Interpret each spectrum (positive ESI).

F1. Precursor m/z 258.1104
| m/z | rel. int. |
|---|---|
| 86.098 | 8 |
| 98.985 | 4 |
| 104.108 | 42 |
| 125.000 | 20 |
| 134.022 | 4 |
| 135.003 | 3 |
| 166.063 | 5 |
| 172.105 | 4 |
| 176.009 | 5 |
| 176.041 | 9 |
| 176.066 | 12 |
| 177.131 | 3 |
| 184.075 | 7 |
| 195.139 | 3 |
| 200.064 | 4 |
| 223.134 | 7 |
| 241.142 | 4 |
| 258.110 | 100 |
The ion is C8H21NO6P+. (p = 0.96). Observed at 0.4 min.
Peaks:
98.985 = H4O4P+ loss of C8H17NO2
104.108 = C5H14NO+ loss of C3H7O5P
125.000 = C2H6O4P+ loss of C6H15NO2
166.063 = C5H13NO3P+ loss of C3H8O3
258.110 = precursor

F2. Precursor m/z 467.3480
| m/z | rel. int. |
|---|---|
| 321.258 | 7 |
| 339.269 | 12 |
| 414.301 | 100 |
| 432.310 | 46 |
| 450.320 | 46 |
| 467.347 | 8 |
Level 3: C26H43NO5 | [M+NH4]+ | Glycoursodeoxycholic acid or isomer | CC(CCC(=O)NCC(=O)O)C1CCC2C3C(O)CC4CC(O)CCC4(C)C3CCC12C. Observed at 0.4 min.
Peaks:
321.258 = C24H33+ loss of C2H14N2O5
339.269 = C24H35O+ loss of C2H12N2O4
414.301 = C26H40NO3+ loss of 2 H2O + NH3
432.310 = C26H42NO4+ loss of H2O + NH3
450.320 = C26H44NO5+ loss of NH3
467.347 = precursor

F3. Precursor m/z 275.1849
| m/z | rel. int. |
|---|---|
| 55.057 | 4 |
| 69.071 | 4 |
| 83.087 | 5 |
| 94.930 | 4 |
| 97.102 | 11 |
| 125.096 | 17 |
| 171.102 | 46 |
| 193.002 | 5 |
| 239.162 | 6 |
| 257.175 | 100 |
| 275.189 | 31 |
C14H27O5+; most likely C14H26O5 as [M+H]+. No structure assigned. (p = 0.99). Observed at 0.4 min.
Peaks:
69.071 = C5H9+
97.102 = C7H13+ loss of C7H14O5
125.096 = C8H13O+ loss of C6H14O4
171.102 = C9H15O3+ loss of C5H12O2
257.175 = C14H25O4+ loss of H2O
275.189 = precursor
Structure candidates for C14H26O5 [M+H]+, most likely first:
neopentyl glycol azelate, CC(C)(CO)COC(=O)CCCCCCCC(=O)O 45%
9-(5-hydroxypentoxy)-9-oxononanoic acid, O=C(O)CCCCCCCC(=O)OCCCCCO 12%
none of these 43%

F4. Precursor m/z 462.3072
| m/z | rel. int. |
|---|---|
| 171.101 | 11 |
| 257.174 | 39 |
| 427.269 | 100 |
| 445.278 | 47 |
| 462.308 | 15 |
C23H44NO8+; most likely C23H40O8 as [M+NH4]+. No structure assigned. (p = 0.99). Observed at 0.5 min.
Peaks:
171.101 = C9H15O3+
257.174 = C14H25O4+
427.269 = C23H39O7+ loss of H2O + NH3
445.278 = C23H41O8+ loss of NH3
462.308 = precursor
Structure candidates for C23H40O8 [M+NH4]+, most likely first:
CC(C)(COC(=O)CCCCCCCC(=O)O)COC(=O)CCCCCCCC(=O)O (in silico) 7%
O=C(O)CCCCCCCC(=O)OCCCCCOC(=O)CCCCCCCC(=O)O (in silico) 7%
none of these 86%

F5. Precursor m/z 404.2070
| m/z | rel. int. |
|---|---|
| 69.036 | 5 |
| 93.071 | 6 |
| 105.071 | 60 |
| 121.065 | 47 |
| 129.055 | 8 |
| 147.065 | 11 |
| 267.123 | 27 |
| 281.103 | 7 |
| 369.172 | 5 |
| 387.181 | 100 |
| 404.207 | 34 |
C22H30NO6+; most likely C22H26O6 as [M+NH4]+. No structure assigned. (p = 0.99). Observed at 0.5 min.
Peaks:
121.065 = C8H9O+
129.055 = C6H9O3+
147.065 = C6H11O4+
267.123 = C14H19O5+ loss of C8H11NO
281.103 = C14H17O6+ loss of C8H13N
369.172 = C22H25O5+ loss of H2O + NH3
387.181 = C22H27O6+ loss of NH3
404.207 = precursor
Structure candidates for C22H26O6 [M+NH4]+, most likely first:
Cc1ccc(C2OC3COC(c4ccc(C)cc4)OC3C(C(O)CO)O2)cc1 47%
Cc1cccc(C2OC3COC(c4cccc(C)c4)OC3C(C(O)CO)O2)c1 6%
Cc1ccccc1C1OC2COC(c3ccccc3C)OC2C(C(O)CO)O1 5%
Cc1ccc(C2OCC(C3OC(c4ccc(C)cc4)OC3C(O)CO)O2)cc1 4%
none of these 38%

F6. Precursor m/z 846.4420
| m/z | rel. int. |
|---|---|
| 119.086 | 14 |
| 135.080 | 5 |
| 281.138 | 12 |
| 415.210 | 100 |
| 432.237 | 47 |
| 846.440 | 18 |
Unassigned. Observed at 0.6 min.

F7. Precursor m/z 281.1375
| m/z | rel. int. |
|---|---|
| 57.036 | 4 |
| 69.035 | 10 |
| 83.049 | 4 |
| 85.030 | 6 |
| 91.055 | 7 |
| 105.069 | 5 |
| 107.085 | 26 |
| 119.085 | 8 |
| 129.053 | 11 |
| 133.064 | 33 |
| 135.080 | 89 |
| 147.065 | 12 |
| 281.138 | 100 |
The ion is C15H21O5+. (p = 0.99). Observed at 0.7 min.
Peaks:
83.049 = C5H7O+ loss of C10H14O4
91.055 = C7H7+ loss of C8H14O5
105.069 = C8H9+ loss of C7H12O5
107.085 = C8H11+ loss of C7H10O5
119.085 = C9H11+ loss of C6H10O5
133.064 = C9H9O+ loss of C6H12O4
135.080 = C9H11O+ loss of C6H10O4
147.065 = C6H11O4+ loss of C9H10O
281.138 = precursor

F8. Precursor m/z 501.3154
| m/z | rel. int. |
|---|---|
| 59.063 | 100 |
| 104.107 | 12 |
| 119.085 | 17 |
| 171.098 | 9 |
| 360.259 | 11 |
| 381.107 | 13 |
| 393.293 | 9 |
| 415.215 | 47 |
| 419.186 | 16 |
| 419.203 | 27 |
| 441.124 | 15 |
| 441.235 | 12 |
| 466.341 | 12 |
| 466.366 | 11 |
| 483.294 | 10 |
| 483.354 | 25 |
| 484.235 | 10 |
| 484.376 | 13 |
No confident match or formula. Observed at 0.9 min.

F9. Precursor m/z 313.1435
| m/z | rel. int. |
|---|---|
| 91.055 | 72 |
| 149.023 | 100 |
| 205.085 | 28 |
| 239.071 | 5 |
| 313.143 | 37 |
The ion is C19H21O4+. Likely class: Benzene and substituted derivatives. (p = 1.00). Observed at 1.0 min.
Peaks:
91.055 = C7H7+
149.023 = C8H5O3+ loss of C11H16O
205.085 = C12H13O3+ loss of C7H8O
239.071 = C15H11O3+ loss of C4H10O
313.143 = precursor

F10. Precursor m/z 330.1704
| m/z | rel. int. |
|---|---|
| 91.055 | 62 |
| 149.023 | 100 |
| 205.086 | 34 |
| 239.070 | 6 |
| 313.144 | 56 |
[M+NH4]+ of C19H20O4: Benzyl butyl phthalate, CCCCOC(=O)c1ccccc1C(=O)OCc1ccccc1, or an isomer much like it. (p = 0.99). Observed at 1.0 min.
Peaks:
149.023 = C8H5O3+ loss of C11H19NO
205.086 = C12H13O3+ loss of C7H11NO
313.144 = C19H21O4+ loss of NH3
Structure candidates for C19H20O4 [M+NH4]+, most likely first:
Benzyl butyl phthalate, CCCCOC(=O)c1ccccc1C(=O)OCc1ccccc1 99%
none of these 1%

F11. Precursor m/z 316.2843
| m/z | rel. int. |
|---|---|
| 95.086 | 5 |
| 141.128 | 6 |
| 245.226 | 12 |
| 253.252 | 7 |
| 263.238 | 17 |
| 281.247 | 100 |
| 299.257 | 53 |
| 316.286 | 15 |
C18H38NO3+; most likely C18H34O3 as [M+NH4]+. No structure assigned. (p = 0.98). Observed at 1.1 min.
Peaks:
95.086 = C7H11+
141.128 = C9H17O+ loss of C9H21NO2
245.226 = C18H29+ loss of H9NO3
253.252 = C17H33O+ loss of CH5NO2
263.238 = C18H31O+ loss of 2 H2O + NH3
281.247 = C18H33O2+ loss of H2O + NH3
299.257 = C18H35O3+ loss of NH3
316.286 = precursor
Structure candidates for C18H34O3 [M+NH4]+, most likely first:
10-Oxooctadecanoic acid, CCCCCCCCC(=O)CCCCCCCCC(=O)O 19%
FA 18:1+1O, CCCCCCCCC1OC1CCCCCCCC(=O)O 13%
9-Oxooctadecanoic acid, CCCCCCCCCC(=O)CCCCCCCC(=O)O 10%
8-oxo-octadecanoic acid, CCCCCCCCCCC(=O)CCCCCCC(=O)O 3%
12-Oxooctadecanoic acid, CCCCCCC(=O)CCCCCCCCCCC(=O)O 3%
none of these 52%

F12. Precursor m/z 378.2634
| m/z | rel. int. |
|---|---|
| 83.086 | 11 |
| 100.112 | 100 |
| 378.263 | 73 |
C22H36NO4+; most likely C22H35NO4 as [M+H]+. No structure assigned. Likely class: Benzene and substituted derivatives. (p = 0.90). Observed at 1.1 min.
Peaks:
83.086 = C6H11+
100.112 = C6H14N+
378.263 = precursor

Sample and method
Species: Homo sapiens
Study design: Postmortem serum from infants who died of Sudden Infant Death Syndrome was compared with control infants by lipidomics. Pooled plasma, experiment pool and lipid standard runs serve as quality and reference samples.
Method: positive mode
Clinical group: Sudden Infant Death Syndrome
Material: postmortem serum
Dataset: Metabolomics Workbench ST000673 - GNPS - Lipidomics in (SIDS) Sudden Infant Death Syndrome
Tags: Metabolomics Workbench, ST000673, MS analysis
